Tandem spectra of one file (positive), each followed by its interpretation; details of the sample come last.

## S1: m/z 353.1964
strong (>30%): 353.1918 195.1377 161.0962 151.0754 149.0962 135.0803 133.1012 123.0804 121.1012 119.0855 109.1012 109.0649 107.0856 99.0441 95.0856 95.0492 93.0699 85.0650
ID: Not annotated. RT = 6.0 min

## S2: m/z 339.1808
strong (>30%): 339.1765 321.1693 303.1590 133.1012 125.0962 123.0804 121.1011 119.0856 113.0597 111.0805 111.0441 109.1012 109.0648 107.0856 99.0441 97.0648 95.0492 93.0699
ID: Unassigned. RT = 6.0 min

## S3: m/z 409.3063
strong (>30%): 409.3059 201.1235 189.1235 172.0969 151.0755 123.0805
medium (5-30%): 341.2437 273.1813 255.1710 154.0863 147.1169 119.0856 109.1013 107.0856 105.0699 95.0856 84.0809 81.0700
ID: Ion formula probably C23H41N2O4+. RT = 6.1 min.
Peak formulas, by exact mass: 409.3059 C23H41N2O4+ (precursor); 341.2437 C18H33N2O4+ (loss of C5H8); 273.1813 C13H25N2O4+; 255.1710 C13H23N2O3+; 201.1235 C9H17N2O3+; 189.1235 C8H17N2O3+; 172.0969 C8H14NO3+; 154.0863 C8H12NO2+; 151.0755 C9H11O2+; 147.1169 C11H15+; 119.0856 C9H11+; 109.1013 C8H13+; 107.0856 C8H11+; 105.0699 C8H9+; 95.0856 C7H11+; 84.0809 C5H10N+; 81.0700 C6H9+

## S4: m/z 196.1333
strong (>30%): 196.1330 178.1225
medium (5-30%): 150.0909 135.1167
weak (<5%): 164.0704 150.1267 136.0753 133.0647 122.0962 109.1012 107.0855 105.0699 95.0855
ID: The ion is C11H18NO2+. RT = 6.1 min.
Peak formulas, by exact mass: 196.1330 C11H18NO2+ (precursor); 178.1225 C11H16NO+ (loss of H2O); 150.0909 C9H12NO+ (loss of C2H6O); 135.1167 C10H15+ (loss of CH3NO2); 107.0855 C8H11+ (loss of C3H7NO2)

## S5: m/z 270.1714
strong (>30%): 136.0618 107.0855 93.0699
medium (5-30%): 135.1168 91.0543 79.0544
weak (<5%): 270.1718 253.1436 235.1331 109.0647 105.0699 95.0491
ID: Ion formula probably C15H20N5+. RT = 6.1 min.
Peak formulas, by exact mass: 270.1718 C15H20N5+ (precursor); 136.0618 C5H6N5+; 135.1168 C10H15+; 107.0855 C8H11+; 93.0699 C7H9+; 91.0543 C7H7+; 79.0544 C6H7+

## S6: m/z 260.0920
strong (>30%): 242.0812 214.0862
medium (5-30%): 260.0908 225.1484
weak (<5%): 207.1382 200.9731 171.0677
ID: Ion C14H14NO4+, likely [M+H]+ of C14H13NO4; structure open. RT = 6.1 min.
Peak formulas, by exact mass: 260.0908 C14H14NO4+ (precursor); 242.0812 C14H12NO3+ (loss of H2O); 214.0862 C13H12NO2+ (loss of CH2O2)

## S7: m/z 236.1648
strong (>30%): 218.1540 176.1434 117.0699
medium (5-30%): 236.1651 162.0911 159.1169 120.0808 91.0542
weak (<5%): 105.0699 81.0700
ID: Ion C14H22NO2+, likely [M+H]+ of C14H21NO2; structure open. Class: Benzene and substituted derivatives. RT = 6.1 min.
Peak formulas, by exact mass: 236.1651 C14H22NO2+ (precursor); 218.1540 C14H20NO+ (loss of H2O); 176.1434 C12H18N+ (loss of C2H4O2); 162.0911 C10H12NO+ (loss of C4H10O); 159.1169 C12H15+ (loss of C2H7NO2); 120.0808 C8H10N+; 117.0699 C9H9+; 105.0699 C8H9+; 91.0542 C7H7+; 81.0700 C6H9+

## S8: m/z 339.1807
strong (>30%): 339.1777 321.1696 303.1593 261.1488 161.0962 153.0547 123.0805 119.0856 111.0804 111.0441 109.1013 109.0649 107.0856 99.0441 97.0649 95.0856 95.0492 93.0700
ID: Unknown. RT = 6.1 min

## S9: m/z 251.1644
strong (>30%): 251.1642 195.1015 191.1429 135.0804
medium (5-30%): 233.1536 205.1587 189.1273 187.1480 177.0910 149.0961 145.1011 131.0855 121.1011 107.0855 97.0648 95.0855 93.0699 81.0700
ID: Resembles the [M+H-H2O]+ spectrum of 5-hydroxyculmorin (CC1(C)C(O)CCC2(C)C3C(O)CC2(C)C(O)C31, m/z 237.1849); the precursor differs by +O -H2. Ion formula C15H23O3+. Treat the relationship as a lead only. RT = 6.2 min.
Peak formulas, by exact mass: 251.1642 C15H23O3+ (precursor); 233.1536 C15H21O2+ (loss of H2O); 205.1587 C14H21O+ (loss of CH2O2); 191.1429 C13H19O+ (loss of C2H4O2); 189.1273 C13H17O+ (loss of C2H6O2); 177.0910 C11H13O2+ (loss of C4H10O); 149.0961 C10H13O+; 131.0855 C10H11+; 107.0855 C8H11+; 97.0648 C6H9O+; 95.0855 C7H11+; 93.0699 C7H9+; 81.0700 C6H9+

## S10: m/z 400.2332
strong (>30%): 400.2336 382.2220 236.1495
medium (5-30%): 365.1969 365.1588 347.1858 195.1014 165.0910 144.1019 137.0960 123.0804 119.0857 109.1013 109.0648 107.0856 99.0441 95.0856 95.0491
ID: Ion formula probably C20H34NO7+. RT = 6.2 min.
Peak formulas, by exact mass: 400.2336 C20H34NO7+ (precursor); 382.2220 C20H32NO6+ (loss of H2O); 365.1969 C20H29O6+ (loss of H2O + NH3); 347.1858 C20H27O5+ (loss of 2 H2O + NH3); 236.1495 C10H22NO5+; 195.1014 C11H15O3+; 165.0910 C10H13O2+; 144.1019 C7H14NO2+; 137.0960 C9H13O+; 119.0857 C9H11+; 109.1013 C8H13+; 109.0648 C7H9O+; 107.0856 C8H11+; 99.0441 C5H7O2+; 95.0856 C7H11+; 95.0491 C6H7O+

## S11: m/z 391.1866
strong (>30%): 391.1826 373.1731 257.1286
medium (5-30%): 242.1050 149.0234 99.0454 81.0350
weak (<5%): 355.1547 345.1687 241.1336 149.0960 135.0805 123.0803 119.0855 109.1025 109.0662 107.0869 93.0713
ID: Unknown. RT = 6.3 min

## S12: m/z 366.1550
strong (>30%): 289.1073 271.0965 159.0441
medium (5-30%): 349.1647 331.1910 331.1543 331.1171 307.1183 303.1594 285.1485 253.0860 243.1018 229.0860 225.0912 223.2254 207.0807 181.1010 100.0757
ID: Ion C18H24NO7+, likely [M+NH4]+ of C18H20O7; structure open. RT = 6.4 min.
Peak formulas, by exact mass: 331.1171 C18H19O6+ (loss of H2O + NH3); 307.1183 C16H19O6+ (loss of C2H5NO); 289.1073 C16H17O5+ (loss of C2H7NO2); 271.0965 C16H15O4+ (loss of C2H9NO3); 253.0860 C16H13O3+; 243.1018 C15H15O3+; 229.0860 C14H13O3+; 225.0912 C15H13O2+; 207.0807 C15H11O+; 181.1010 C14H13+; 159.0441 C10H7O2+

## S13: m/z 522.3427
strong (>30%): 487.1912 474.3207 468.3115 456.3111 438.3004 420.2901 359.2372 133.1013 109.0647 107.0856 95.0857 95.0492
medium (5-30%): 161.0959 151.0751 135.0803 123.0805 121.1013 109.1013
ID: The ion is C29H48NO7+. RT = 6.4 min.
Peak formulas, by exact mass: 474.3207 C28H44NO5+ (loss of CH4O2); 468.3115 C29H42NO4+ (loss of 3 H2O); 456.3111 C28H42NO4+ (loss of CH6O3); 438.3004 C28H40NO3+ (loss of CH8O4); 420.2901 C28H38NO2+; 359.2372 C26H31O+; 161.0959 C11H13O+; 151.0751 C9H11O2+; 109.1013 C8H13+; 109.0647 C7H9O+; 107.0856 C8H11+; 95.0857 C7H11+; 95.0492 C6H7O+

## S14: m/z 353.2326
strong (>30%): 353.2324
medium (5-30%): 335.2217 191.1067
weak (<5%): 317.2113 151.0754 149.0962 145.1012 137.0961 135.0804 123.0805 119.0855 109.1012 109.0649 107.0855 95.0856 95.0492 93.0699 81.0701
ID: The ion is C20H33O5+. RT = 6.4 min.
Peak formulas, by exact mass: 353.2324 C20H33O5+ (precursor); 335.2217 C20H31O4+ (loss of H2O); 317.2113 C20H29O3+ (loss of 2 H2O); 191.1067 C12H15O2+; 151.0754 C9H11O2+; 149.0962 C10H13O+; 137.0961 C9H13O+; 119.0855 C9H11+; 109.1012 C8H13+; 109.0649 C7H9O+; 107.0855 C8H11+; 95.0856 C7H11+; 95.0492 C6H7O+; 93.0699 C7H9+; 81.0701 C6H9+

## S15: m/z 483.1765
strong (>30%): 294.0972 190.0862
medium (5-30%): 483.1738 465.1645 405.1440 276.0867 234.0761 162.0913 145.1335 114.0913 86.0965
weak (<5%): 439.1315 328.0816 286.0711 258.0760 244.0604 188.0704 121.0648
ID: The ion is C25H27N2O8+. RT = 6.5 min.
Peak formulas, by exact mass: 483.1738 C25H27N2O8+ (precursor); 465.1645 C25H25N2O7+ (loss of H2O); 405.1440 C23H21N2O5+ (loss of C2H6O3); 328.0816 C17H14NO6+; 294.0972 C14H16NO6+; 276.0867 C14H14NO5+; 234.0761 C12H12NO4+; 190.0862 C11H12NO2+; 162.0913 C10H12NO+; 145.1335 C7H17N2O+; 114.0913 C6H12NO+; 86.0965 C5H12N+

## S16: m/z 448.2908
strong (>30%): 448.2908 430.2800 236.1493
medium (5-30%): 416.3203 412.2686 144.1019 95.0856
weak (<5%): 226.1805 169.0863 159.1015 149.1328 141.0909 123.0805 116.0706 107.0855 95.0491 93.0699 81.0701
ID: Ion C22H42NO8+, likely [M+H]+ of C22H41NO8; structure open. RT = 6.5 min.
Peak formulas, by exact mass: 448.2908 C22H42NO8+ (precursor); 430.2800 C22H40NO7+ (loss of H2O); 412.2686 C22H38NO6+ (loss of 2 H2O); 236.1493 C10H22NO5+; 226.1805 C13H24NO2+; 169.0863 C9H13O3+; 159.1015 C8H15O3+; 149.1328 C11H17+; 144.1019 C7H14NO2+; 141.0909 C8H13O2+; 116.0706 C5H10NO2+; 107.0855 C8H11+; 95.0856 C7H11+; 95.0491 C6H7O+; 93.0699 C7H9+; 81.0701 C6H9+

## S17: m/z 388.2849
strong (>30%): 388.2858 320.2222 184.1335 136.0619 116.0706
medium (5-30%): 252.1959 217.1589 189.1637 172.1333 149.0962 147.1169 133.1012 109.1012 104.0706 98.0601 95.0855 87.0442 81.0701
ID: Ion formula probably C24H38NO3+. RT = 6.5 min.
Peak formulas, by exact mass: 388.2858 C24H38NO3+ (precursor); 320.2222 C19H30NO3+ (loss of C5H8); 252.1959 C15H26NO2+; 217.1589 C15H21O+; 189.1637 C14H21+; 184.1335 C10H18NO2+; 172.1333 C9H18NO2+; 149.0962 C10H13O+; 147.1169 C11H15+; 116.0706 C5H10NO2+; 109.1012 C8H13+; 104.0706 C4H10NO2+; 98.0601 C5H8NO+; 95.0855 C7H11+; 87.0442 C4H7O2+; 81.0701 C6H9+

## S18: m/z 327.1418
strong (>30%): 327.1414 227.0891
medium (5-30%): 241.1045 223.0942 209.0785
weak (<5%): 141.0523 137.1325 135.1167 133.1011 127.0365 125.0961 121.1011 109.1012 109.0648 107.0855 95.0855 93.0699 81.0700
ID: Ion C14H24NaO7+, likely [M+Na]+ of C14H24O7; structure open. RT = 6.6 min.
Peak formulas, by exact mass: 327.1414 C14H24NaO7+ (precursor); 241.1045 C10H18NaO5+ (loss of C4H6O2); 227.0891 C9H16NaO5+; 223.0942 C10H16NaO4+; 209.0785 C9H14NaO4+; 141.0523 C5H10NaO3+; 137.1325 C10H17+; 135.1167 C10H15+; 127.0365 C4H8NaO3+; 125.0961 C8H13O+; 109.1012 C8H13+; 109.0648 C7H9O+; 107.0855 C8H11+; 95.0855 C7H11+; 93.0699 C7H9+; 81.0700 C6H9+

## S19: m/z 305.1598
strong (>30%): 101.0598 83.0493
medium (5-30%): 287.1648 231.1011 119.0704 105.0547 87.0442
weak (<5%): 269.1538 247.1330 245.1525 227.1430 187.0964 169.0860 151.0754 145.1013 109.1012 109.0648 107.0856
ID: Ion C14H25O7+, likely [M+H]+ of C14H24O7; structure open. RT = 6.6 min.
Peak formulas, by exact mass: 187.0964 C9H15O4+; 169.0860 C9H13O3+; 151.0754 C9H11O2+; 119.0704 C5H11O3+; 109.1012 C8H13+; 109.0648 C7H9O+; 107.0856 C8H11+; 105.0547 C4H9O3+; 101.0598 C5H9O2+; 87.0442 C4H7O2+; 83.0493 C5H7O+

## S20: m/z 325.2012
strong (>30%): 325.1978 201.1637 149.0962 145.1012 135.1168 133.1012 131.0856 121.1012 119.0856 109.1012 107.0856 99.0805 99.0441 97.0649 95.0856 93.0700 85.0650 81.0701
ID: No confident match or formula. RT = 6.6 min

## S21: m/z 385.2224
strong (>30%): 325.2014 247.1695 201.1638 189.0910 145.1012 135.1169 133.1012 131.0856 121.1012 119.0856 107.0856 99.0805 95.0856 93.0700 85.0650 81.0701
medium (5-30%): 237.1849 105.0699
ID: The ion is C20H33O7+. RT = 6.6 min.
Peak formulas, by exact mass: 325.2014 C18H29O5+ (loss of C2H4O2); 247.1695 C16H23O2+; 237.1849 C15H25O2+; 201.1638 C15H21+; 189.0910 C12H13O2+; 135.1169 C10H15+; 131.0856 C10H11+; 119.0856 C9H11+; 107.0856 C8H11+; 105.0699 C8H9+; 99.0805 C6H11O+; 95.0856 C7H11+; 93.0700 C7H9+; 85.0650 C5H9O+; 81.0701 C6H9+

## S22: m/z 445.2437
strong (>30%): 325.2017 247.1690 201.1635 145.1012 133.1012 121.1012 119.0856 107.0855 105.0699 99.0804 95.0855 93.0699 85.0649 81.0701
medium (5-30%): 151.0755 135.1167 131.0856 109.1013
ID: Ion C22H37O9+, likely [M+H]+ of C22H36O9; structure open. RT = 6.7 min.
Peak formulas, by exact mass: 325.2017 C18H29O5+; 247.1690 C16H23O2+; 201.1635 C15H21+; 151.0755 C9H11O2+; 135.1167 C10H15+; 131.0856 C10H11+; 119.0856 C9H11+; 109.1013 C8H13+; 107.0855 C8H11+; 105.0699 C8H9+; 99.0804 C6H11O+; 95.0855 C7H11+; 93.0699 C7H9+; 85.0649 C5H9O+; 81.0701 C6H9+

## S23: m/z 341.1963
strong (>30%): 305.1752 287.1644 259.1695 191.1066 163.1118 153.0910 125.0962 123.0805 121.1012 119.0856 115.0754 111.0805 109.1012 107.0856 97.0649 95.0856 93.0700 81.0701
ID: Ion formula probably C18H29O6+. RT = 6.8 min.
Peak formulas, by exact mass: 305.1752 C18H25O4+ (loss of 2 H2O); 287.1644 C18H23O3+ (loss of 3 H2O); 259.1695 C17H23O2+ (loss of CH6O4); 191.1066 C12H15O2+; 163.1118 C11H15O+; 153.0910 C9H13O2+; 125.0962 C8H13O+; 119.0856 C9H11+; 115.0754 C6H11O2+; 111.0805 C7H11O+; 109.1012 C8H13+; 107.0856 C8H11+; 97.0649 C6H9O+; 95.0856 C7H11+; 93.0700 C7H9+; 81.0701 C6H9+

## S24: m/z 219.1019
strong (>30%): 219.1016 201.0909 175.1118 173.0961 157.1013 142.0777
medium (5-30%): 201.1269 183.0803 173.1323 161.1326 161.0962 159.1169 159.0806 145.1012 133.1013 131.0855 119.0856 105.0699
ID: The ion is C13H15O3+. RT = 6.8 min.
Peak formulas, by exact mass: 219.1016 C13H15O3+ (precursor); 201.0909 C13H13O2+ (loss of H2O); 183.0803 C13H11O+ (loss of 2 H2O); 175.1118 C12H15O+ (loss of CO2); 173.0961 C12H13O+ (loss of CH2O2); 161.0962 C11H13O+ (loss of C2H2O2); 159.0806 C11H11O+ (loss of C2H4O2); 157.1013 C12H13+ (loss of CH2O3); 142.0777 C11H10+•; 131.0855 C10H11+ (loss of C3H4O3); 119.0856 C9H11+; 105.0699 C8H9+

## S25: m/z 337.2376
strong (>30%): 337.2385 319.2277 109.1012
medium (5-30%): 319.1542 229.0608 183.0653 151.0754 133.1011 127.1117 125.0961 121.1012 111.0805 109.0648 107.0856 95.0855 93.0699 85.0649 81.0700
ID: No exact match. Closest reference: FA 18:2;O3 ([M+H-2H2O]+ 293.2111), shifted by +44.0262 (+C2H4O). Ion formula C20H33O4+. The formula is firmer than the structure. RT = 7.0 min.
Peak formulas, by exact mass: 337.2385 C20H33O4+ (precursor); 319.2277 C20H31O3+ (loss of H2O); 151.0754 C9H11O2+; 127.1117 C8H15O+; 125.0961 C8H13O+; 111.0805 C7H11O+; 109.1012 C8H13+; 109.0648 C7H9O+; 107.0856 C8H11+; 95.0855 C7H11+; 93.0699 C7H9+; 81.0700 C6H9+

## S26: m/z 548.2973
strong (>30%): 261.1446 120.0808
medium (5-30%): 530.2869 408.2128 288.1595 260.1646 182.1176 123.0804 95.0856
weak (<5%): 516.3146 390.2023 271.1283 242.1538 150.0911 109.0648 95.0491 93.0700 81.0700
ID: Ion C28H42N3O8+, likely [M+H]+ of C28H41N3O8; structure open. RT = 7.1 min.
Peak formulas, by exact mass: 530.2869 C28H40N3O7+ (loss of H2O); 408.2128 C20H30N3O6+; 288.1595 C17H22NO3+; 261.1446 C11H21N2O5+; 260.1646 C16H22NO2+; 182.1176 C10H16NO2+; 120.0808 C8H10N+; 95.0856 C7H11+

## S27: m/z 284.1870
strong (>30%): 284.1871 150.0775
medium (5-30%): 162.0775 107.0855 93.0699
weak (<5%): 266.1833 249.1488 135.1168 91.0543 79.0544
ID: Ion C16H22N5+, likely [M+H]+ of C16H21N5; structure open. RT = 7.1 min.
Peak formulas, by exact mass: 284.1871 C16H22N5+ (precursor); 162.0775 C7H8N5+; 150.0775 C6H8N5+; 107.0855 C8H11+; 93.0699 C7H9+

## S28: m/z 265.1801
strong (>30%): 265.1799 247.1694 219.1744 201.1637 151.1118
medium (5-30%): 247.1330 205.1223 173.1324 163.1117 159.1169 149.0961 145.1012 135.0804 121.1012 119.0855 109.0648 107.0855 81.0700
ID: Level 3: related to the [M+H]+ ion of Rupestonic acid, C=C(C(=O)O)C1CCC(C)C2CC(=O)C(C)=C2C1, with +CH4 (+16.0313 Da). So [M+H]+ of C16H24O3. The scaffold is a hypothesis. RT = 7.1 min.
Peak formulas, by exact mass: 265.1799 C16H25O3+ (precursor); 247.1694 C16H23O2+ (loss of H2O); 219.1744 C15H23O+ (loss of CH2O2); 205.1223 C13H17O2+ (loss of C3H8O); 201.1637 C15H21+ (loss of CH2O2 + H2O); 173.1324 C13H17+ (loss of C3H8O3); 163.1117 C11H15O+; 159.1169 C12H15+; 151.1118 C10H15O+; 119.0855 C9H11+; 109.0648 C7H9O+; 107.0855 C8H11+; 81.0700 C6H9+

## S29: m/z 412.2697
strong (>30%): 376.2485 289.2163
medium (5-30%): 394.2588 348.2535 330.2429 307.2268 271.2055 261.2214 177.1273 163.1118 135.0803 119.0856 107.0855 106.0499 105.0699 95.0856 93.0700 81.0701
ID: Ion C22H38NO6+, likely [M+H]+ of C22H37NO6; structure open. RT = 7.2 min.
Peak formulas, by exact mass: 394.2588 C22H36NO5+ (loss of H2O); 376.2485 C22H34NO4+ (loss of 2 H2O); 348.2535 C21H34NO3+ (loss of CH2O2 + H2O); 330.2429 C21H32NO2+ (loss of CH6O4); 307.2268 C19H31O3+; 289.2163 C19H29O2+; 271.2055 C19H27O+; 261.2214 C18H29O+; 177.1273 C12H17O+; 163.1118 C11H15O+; 119.0856 C9H11+; 107.0855 C8H11+; 106.0499 C3H8NO3+; 105.0699 C8H9+; 95.0856 C7H11+; 93.0700 C7H9+; 81.0701 C6H9+

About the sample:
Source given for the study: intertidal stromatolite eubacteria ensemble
Acquired on: Q Exactive
Site: S7
Setting: stromatolite barrage pool
Method: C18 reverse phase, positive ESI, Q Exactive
Material: pool water (dissolved organic matter)
Dataset: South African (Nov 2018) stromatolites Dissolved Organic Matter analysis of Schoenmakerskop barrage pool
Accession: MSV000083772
